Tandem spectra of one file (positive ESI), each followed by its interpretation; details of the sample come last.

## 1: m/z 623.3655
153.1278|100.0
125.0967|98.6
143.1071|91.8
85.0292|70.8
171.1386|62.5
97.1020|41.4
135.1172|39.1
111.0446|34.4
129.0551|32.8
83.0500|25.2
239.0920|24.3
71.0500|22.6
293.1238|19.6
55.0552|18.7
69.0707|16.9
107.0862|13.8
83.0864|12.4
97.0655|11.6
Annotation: Fragment formulas: 153.1278 C10H17O+, 143.1071 C8H15O2+, 125.0967 C8H13O+. Ion formula C30H55O13+; adduct and structure open. Elutes at 928 s.

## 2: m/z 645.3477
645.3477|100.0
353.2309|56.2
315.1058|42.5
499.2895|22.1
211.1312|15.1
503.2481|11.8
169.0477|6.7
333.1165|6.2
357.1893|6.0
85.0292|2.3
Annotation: Assigned ions: 503.2481 C22H40NaO11+, 499.2895 C24H44NaO9+, 353.2309 C18H34NaO5+, 315.1058 C12H20NaO8+, 211.1312 C10H20NaO3+, 169.0477 C6H10NaO4+. Ion C30H54NaO13+, likely [M+Na]+ of C30H54O13; structure open. Likely class: Fatty Acyls. Elutes at 927 s.
Possible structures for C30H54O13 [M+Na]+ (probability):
- CCCCCCCC(CC(=O)OC(CCCCC)CC(=O)O)OC1OC(C)C(O)C(O)C1OC1OC(C)C(O)C(O)C1O 33%
- CCCCCCC(CC(=O)O)OC(=O)CC(CCCCCC)OC1OC(C)C(O)C(O)C1OC1OC(C)C(O)C(O)C1O 3%
- not listed 64%

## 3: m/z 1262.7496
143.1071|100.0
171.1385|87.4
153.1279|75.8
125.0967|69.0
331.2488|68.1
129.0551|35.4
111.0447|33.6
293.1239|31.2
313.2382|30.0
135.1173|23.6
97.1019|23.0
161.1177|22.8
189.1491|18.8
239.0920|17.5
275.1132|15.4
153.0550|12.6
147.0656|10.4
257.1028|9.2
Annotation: Ion C60H112NO26+, likely [2M+NH4]+ of C30H54O13; structure open. Another ion of the same compound would help confirm this. Elutes at 929 s.

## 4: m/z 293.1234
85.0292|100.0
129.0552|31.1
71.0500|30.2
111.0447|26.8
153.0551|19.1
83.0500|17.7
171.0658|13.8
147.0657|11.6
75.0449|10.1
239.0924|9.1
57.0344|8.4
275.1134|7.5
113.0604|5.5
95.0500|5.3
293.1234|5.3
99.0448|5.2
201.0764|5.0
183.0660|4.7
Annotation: Fragment formulas: 129.0552 C6H9O3+, 111.0447 C6H7O2+, 85.0292 C4H5O2+, 71.0500 C4H7O+. Ion formula C12H21O8+; adduct and structure open. Co-elutes with scan 1, which gives this ion as a fragment: possibly formed in the source. Elutes at 929 s.

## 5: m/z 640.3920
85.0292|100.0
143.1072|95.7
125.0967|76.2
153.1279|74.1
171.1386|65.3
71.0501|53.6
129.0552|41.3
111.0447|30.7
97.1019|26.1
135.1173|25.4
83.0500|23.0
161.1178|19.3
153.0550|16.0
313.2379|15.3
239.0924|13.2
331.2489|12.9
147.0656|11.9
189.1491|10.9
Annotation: Peaks explained: 143.1072 C8H15O2+, 125.0967 C8H13O+, 85.0292 C4H5O2+. Ion C30H58NO13+, likely [M+NH4]+ of C30H54O13; structure open. Elutes at 927 s.
Possible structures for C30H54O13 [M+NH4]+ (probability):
- CCCCCCCC(CC(=O)OC(CCCCC)CC(=O)O)OC1OC(C)C(O)C(O)C1OC1OC(C)C(O)C(O)C1O 10%
- CCCCCCCC(CC(=O)O)OC(=O)CC(CCCCC)OC1OC(C)C(O)C(O)C1OC1OC(C)C(O)C(O)C1O 6%
- not listed 84%

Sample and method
Sample origin: Pseudomonas putida
Mass spectrometer: Q Exactive
Preparation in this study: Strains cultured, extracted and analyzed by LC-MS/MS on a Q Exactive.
Strain: NA-1
Study: Tiny Earth JGI strains Batch 1
